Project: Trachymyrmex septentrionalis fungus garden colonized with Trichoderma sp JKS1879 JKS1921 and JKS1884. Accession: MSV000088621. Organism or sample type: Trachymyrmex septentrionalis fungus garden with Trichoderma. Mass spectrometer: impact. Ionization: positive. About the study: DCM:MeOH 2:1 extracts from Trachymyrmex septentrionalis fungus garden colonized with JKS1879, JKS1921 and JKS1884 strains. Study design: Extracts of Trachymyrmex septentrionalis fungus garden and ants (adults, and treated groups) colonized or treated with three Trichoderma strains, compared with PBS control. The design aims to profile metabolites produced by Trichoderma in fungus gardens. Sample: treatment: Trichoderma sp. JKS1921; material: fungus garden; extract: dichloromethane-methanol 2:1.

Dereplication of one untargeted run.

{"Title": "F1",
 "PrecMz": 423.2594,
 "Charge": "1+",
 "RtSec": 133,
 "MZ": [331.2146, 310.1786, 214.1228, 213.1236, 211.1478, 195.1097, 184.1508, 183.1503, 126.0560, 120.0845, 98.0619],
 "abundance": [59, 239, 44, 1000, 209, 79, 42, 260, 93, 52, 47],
 "annotation": ["C18H27N4O2+ loss of C3H8O3", "C15H24N3O4+", "C14H16NO+", "C10H17N2O3+", "C16H19+", "C5H15N4O4+", "", "C10H19N2O+", "C6H8NO2+", "", ""]}
-> Ion C21H35N4O5+, likely [M+H]+ of C21H34N4O5; structure open. Class: Polypeptides.
Candidates for C21H34N4O5 [M+H]+, with the chance of each: CC(C)CC(N)C(=O)N1CCCC1C(=O)N1CCCC1C(=O)N1CCCC1C(=O)O (in silico) (10%); CCC(C)C(N)C(=O)N1CCCC1C(=O)N1CCCC1C(=O)N1CCCC1C(=O)O (in silico) (9%); not listed (81%)

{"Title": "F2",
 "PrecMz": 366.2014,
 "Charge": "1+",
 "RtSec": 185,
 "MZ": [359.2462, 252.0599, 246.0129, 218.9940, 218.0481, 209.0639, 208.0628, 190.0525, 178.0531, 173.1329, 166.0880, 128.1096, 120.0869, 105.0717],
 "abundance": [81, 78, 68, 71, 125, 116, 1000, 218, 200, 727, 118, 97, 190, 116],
 "annotation": ["", "", "", "", "", "", "C10H10NO4+", "", "", "C13H17+", "C9H12NO2+", "", "", "C8H9+"]}
-> Ion C18H28N3O5+, likely [M+H]+ of C18H27N3O5; structure open.
Candidates for C18H27N3O5 [M+H]+, with the chance of each: Leu-Ser-Phe, CC(C)CC(N)C(=O)NC(CO)C(=O)NC(Cc1ccccc1)C(=O)O (5%); Ser-Leu-Phe, CC(C)CC(NC(=O)C(N)CO)C(=O)NC(Cc1ccccc1)C(=O)O (4%); Val-Thr-Phe, CC(C)C(N)C(=O)NC(C(=O)NC(Cc1ccccc1)C(=O)O)C(C)O (3%); not listed (88%)

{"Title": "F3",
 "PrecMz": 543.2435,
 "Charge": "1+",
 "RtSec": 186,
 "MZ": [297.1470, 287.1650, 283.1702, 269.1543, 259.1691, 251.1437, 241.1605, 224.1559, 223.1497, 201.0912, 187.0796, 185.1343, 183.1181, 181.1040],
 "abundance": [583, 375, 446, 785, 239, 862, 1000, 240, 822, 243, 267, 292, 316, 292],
 "annotation": ["", "C18H23O3+", "C19H23O2+", "C18H21O2+", "C17H23O2+", "C18H19O+", "C17H21O+", "", "C17H19+", "C13H13O2+", "", "C14H17+", "C14H15+", ""]}
-> Ion formula C26H39O12+; adduct and structure open.

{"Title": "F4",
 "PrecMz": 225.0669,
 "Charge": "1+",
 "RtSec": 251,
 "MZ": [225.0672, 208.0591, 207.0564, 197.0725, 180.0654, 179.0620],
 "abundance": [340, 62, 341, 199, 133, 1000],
 "annotation": ["C13H9N2O2+ precursor", "", "C13H7N2O+ loss of H2O", "C12H9N2O+ loss of CO", "", "C12H7N2+ loss of CH2O2"]}
-> [M+H]+, C13H8N2O2, O=C(O)c1cccc2nc3ccccc3nc12, phenazine-1-carboxylic acid [level 2]

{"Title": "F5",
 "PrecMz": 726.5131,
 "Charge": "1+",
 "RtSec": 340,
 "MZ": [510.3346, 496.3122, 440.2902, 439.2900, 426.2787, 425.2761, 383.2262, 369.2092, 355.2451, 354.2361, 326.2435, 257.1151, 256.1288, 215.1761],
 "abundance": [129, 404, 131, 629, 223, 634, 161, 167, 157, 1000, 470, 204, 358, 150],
 "annotation": ["C25H44N5O6+", "", "C21H38N5O5+", "C17H39N6O7+", "", "", "", "", "", "C13H32N5O6+", "", "", "", "C11H23N2O2+"]}
-> Ion C36H68N7O8+, likely [M+H]+ of C36H67N7O8; structure open. Class: Polypeptides.

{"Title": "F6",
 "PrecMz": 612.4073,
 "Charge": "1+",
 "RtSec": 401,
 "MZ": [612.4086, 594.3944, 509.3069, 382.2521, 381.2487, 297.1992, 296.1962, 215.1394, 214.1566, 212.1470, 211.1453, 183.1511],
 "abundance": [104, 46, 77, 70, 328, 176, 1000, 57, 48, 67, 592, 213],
 "annotation": ["C29H54N7O7+ precursor", "", "", "", "", "", "", "C10H19N2O3+", "C10H20N3O2+", "", "C11H19N2O2+", "C10H19N2O+"]}
-> Ion formula C29H54N7O7+; adduct and structure open.

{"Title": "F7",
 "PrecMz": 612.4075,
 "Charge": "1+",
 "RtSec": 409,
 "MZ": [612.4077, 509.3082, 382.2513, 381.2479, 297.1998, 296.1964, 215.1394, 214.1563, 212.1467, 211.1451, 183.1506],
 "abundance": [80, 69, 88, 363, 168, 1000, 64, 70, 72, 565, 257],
 "annotation": ["C29H54N7O7+ precursor", "C24H41N6O6+", "", "C14H33N6O6+", "", "", "C10H19N2O3+", "C10H20N3O2+", "", "C11H19N2O2+", "C10H19N2O+"]}
-> Ion formula C29H54N7O7+; adduct and structure open.

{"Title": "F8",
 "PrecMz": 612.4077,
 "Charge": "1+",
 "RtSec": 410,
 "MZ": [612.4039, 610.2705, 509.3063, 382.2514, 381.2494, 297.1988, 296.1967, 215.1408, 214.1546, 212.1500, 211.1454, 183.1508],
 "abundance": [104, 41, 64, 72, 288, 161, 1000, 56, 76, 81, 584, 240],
 "annotation": ["", "", "", "", "", "", "", "C10H19N2O3+", "", "", "C11H19N2O2+", "C10H19N2O+"]}
-> Ion formula C29H54N7O7+; adduct and structure open.

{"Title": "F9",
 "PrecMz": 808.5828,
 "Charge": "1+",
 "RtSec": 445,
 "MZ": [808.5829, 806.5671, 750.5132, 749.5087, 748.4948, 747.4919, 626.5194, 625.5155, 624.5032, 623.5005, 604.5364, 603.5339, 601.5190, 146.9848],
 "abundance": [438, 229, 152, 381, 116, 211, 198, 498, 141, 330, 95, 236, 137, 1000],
 "annotation": ["C44H84NNaO8P+ precursor", "", "", "C41H75NaO8P+ loss of C3H9N", "", "", "", "", "", "", "", "", "", "C4H4O4P+"]}
-> Best ion formula, uncertain: C44H84NNaO8P+.

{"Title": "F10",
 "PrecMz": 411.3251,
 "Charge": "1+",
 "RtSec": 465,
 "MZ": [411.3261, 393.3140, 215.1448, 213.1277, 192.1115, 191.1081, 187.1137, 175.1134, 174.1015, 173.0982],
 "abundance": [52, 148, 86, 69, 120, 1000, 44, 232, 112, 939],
 "annotation": ["C28H43O2+ precursor", "", "C15H19O+", "C15H17O+", "", "C12H15O2+", "C13H15O+", "C12H15O+", "", "C12H13O+"]}
-> Ion formula C28H43O2+; adduct and structure open. Class: Steroids and steroid derivatives.

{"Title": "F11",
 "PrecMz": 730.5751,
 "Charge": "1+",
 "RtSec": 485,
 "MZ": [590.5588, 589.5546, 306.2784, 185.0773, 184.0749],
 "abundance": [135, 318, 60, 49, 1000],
 "annotation": ["", "C39H73O3+", "C20H36NO+", "", "C5H15NO4P+"]}
-> Ion formula C41H81NO7P+; adduct and structure open. Class: Glycerophospholipids.

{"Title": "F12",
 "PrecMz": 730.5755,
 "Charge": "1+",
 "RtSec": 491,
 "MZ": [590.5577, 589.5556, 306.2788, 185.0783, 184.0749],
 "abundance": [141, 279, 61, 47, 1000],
 "annotation": ["", "C39H73O3+", "C20H36NO+", "", "C5H15NO4P+"]}
-> Ion formula C41H81NO7P+; adduct and structure open. Class: Glycerophospholipids.

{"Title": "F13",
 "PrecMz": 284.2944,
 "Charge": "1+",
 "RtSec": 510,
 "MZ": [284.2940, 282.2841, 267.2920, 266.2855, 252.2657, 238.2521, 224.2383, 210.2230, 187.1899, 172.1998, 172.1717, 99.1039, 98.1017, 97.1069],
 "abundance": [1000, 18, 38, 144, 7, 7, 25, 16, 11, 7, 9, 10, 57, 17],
 "annotation": ["C18H38NO+ precursor", "", "", "C18H36N+ loss of H2O", "", "", "C15H30N+ loss of C3H8O", "C14H28N+ loss of C4H10O", "", "", "C10H22NO+", "", "", ""]}
-> Ion C18H38NO+, likely [M+H]+ of C18H37NO; structure open.
Candidates for C18H37NO [M+H]+, with the chance of each: N-octadecylidenehydroxylamine, CCCCCCCCCCCCCCCCCC=NO (32%); N-octadecan-2-ylidenehydroxylamine, CCCCCCCCCCCCCCCCC(C)=NO (13%); not listed (55%)

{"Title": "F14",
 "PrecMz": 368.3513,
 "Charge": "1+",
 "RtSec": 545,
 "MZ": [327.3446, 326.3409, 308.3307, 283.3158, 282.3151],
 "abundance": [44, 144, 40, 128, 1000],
 "annotation": ["", "C21H44NO+ loss of C2H2O", "C21H42N+ loss of C2H4O2", "", "C19H40N+ loss of C4H6O2"]}
-> Ion formula C23H46NO2+; adduct and structure open.

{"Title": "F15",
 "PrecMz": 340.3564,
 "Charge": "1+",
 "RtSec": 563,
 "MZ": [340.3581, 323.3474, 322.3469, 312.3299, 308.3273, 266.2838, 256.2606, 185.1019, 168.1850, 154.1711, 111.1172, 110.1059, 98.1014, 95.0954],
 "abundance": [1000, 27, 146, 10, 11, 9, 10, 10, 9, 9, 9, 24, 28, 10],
 "annotation": ["C22H46NO+ precursor", "", "C22H44N+ loss of H2O", "C20H42NO+ loss of C2H4", "", "C18H36N+ loss of C4H10O", "", "", "", "", "C8H15+", "", "", ""]}
-> Ion formula C22H46NO+; adduct and structure open.

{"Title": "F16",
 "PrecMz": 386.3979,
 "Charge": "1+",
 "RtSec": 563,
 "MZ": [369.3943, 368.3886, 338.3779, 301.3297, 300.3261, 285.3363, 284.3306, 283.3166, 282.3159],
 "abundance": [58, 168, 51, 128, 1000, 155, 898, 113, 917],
 "annotation": ["", "C24H50NO+ loss of H2O", "C23H48N+ loss of CH4O2", "", "C19H42NO+ loss of C5H10O", "", "C19H42N+", "", "C19H40N+"]}
-> Ion C24H52NO2+, likely [M+H]+ of C24H51NO2; structure open.

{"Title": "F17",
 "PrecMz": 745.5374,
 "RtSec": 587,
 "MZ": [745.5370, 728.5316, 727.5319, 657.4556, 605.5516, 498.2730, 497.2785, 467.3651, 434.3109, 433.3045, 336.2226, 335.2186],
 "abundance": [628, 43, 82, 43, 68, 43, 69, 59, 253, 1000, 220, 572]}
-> Unknown.

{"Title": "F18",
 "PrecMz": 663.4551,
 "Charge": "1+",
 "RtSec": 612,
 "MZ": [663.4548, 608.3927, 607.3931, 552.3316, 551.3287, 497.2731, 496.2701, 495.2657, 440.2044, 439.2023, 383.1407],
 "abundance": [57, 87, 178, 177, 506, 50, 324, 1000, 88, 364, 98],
 "annotation": ["C42H64O4P+ precursor", "", "C38H56O4P+ loss of C4H8", "", "C34H48O4P+", "", "", "C30H40O4P+", "", "C26H32O4P+", "C22H24O4P+"]}
-> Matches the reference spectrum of Tris(2,4-di-tert-butylphenyl)phosphate. Formula C42H63O4P, ion [M+H]+, structure CC(C)(C)c1ccc(OP(=O)(Oc2ccc(C(C)(C)C)cc2C(C)(C)C)Oc2ccc(C(C)(C)C)cc2C(C)(C)C)c(C(C)(C)C)c1.

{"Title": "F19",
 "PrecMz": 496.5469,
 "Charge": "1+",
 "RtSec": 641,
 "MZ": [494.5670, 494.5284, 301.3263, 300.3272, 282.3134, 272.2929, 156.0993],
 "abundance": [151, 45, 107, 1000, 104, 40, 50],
 "annotation": ["", "", "", "C19H42NO+", "", "", ""]}
-> Ion formula C33H70NO+; adduct and structure open.

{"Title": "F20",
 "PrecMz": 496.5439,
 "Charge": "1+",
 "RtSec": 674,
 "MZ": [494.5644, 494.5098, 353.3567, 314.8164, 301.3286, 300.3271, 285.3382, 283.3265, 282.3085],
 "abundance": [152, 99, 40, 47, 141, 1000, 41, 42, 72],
 "annotation": ["", "", "", "", "", "C19H42NO+", "", "", ""]}
-> Ion formula C33H70NO+; adduct and structure open.

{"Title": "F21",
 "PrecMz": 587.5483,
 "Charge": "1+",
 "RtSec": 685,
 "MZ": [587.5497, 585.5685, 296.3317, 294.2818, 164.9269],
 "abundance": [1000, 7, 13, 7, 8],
 "annotation": ["C36H72N2NaO2+ precursor", "", "C20H42N+", "C19H36NO+", ""]}
-> Ion formula C36H72N2NaO2+; adduct and structure open. Another ion of the same compound would help confirm this.
